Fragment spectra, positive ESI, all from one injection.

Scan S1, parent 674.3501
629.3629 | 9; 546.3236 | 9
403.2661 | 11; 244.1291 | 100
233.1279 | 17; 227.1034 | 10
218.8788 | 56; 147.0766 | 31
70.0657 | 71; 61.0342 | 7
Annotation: Ion C32H48N7O9+, likely [M+H]+ of C32H47N7O9; structure open. Eluted at 77 s.
Chance of each structure for C32H47N7O9 [M+H]+: CC(N)C(=O)NC(C(=O)N1CCCC1C(=O)NC(Cc1ccc(O)cc1)C(=O)N1CCCC1C(=O)NC(CCC(N)=O)C(=O)O)C(C)C: 0.15; not listed: 0.85
Assigned peaks: 403.2661: C17H35N6O5+; 244.1291: C10H18N3O4+; 233.1279: C13H17N2O2+; 147.0766: C5H11N2O3+; 70.0657: C4H8N+

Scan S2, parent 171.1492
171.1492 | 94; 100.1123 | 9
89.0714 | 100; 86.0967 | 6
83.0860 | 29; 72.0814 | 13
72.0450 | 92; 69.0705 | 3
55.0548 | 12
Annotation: Ion C9H19N2O+, likely [M+H]+ of C9H18N2O; structure open. Eluted at 78 s.
Chance of each structure for C9H18N2O [M+H]+: 3-Cyclohexyl-1,1-dimethylurea, CN(C)C(=O)NC1CCCCC1: 0.38; not listed: 0.62
Assigned peaks: 171.1492: C9H19N2O+ (precursor); 100.1123: C6H14N+; 89.0714: C3H9N2O+; 86.0967: C5H12N+; 83.0860: C6H11+; 72.0814: C4H10N+; 72.0450: C3H6NO+; 55.0548: C4H7+

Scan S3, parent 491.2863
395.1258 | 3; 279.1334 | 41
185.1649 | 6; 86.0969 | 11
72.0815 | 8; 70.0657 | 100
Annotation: Ion C25H39N4O6+, likely [M+H]+ of C25H38N4O6; structure open. Eluted at 78 s.
Chance of each structure for C25H38N4O6 [M+H]+: CC(C)CC(NC(=O)C(N)C(C)C)C(=O)N1CCCC1C(=O)NC(Cc1ccc(O)cc1)C(=O)O (in silico): 0.07; CCC(C)C(NC(=O)C(N)C(C)C)C(=O)N1CCCC1C(=O)NC(Cc1ccc(O)cc1)C(=O)O (in silico): 0.05; not listed: 0.88
Assigned peaks: 279.1334: C14H19N2O4+; 185.1649: C10H21N2O+; 86.0969: C5H12N+; 72.0815: C4H10N+; 70.0657: C4H8N+

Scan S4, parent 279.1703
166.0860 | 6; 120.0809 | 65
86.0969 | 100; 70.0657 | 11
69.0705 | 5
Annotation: H-Leu-Phe-OH, C15H22N2O3, [M+H]+, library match (level 2). SMILES CC(C)CC(N)C(=O)NC(Cc1ccccc1)C(=O)O No standard was run, so an isomer is possible. (Carboxylic acids and derivatives). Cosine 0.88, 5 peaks. Eluted at 77 s.
Assigned peaks: 166.0860: C9H12NO2+; 120.0809: C8H10N+; 86.0969: C5H12N+; 70.0657: C4H8N+; 69.0705: C5H9+

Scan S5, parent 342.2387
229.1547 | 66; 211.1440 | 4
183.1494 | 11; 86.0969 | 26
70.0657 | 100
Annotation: Neutral formula C17H31N3O4 ([M+H]+); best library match diprotin A, SMILES NC(C(=O)N1CCCC1C(=O)NC(C(=O)O)C(C)CC)C(C)CC. Isomers are not excluded. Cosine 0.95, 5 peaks. Eluted at 78 s.
Assigned peaks: 229.1547: C11H21N2O3+; 211.1440: C11H19N2O2+; 183.1494: C10H19N2O+; 86.0969: C5H12N+; 70.0657: C4H8N+

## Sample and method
Organisms in the study include: Botrytis cinerea, Bacillus subtilis
MS platform: Q Exactive HF
This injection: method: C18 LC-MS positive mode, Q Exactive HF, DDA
Dataset: Botrytis-Bacillus - Interaction
Accession: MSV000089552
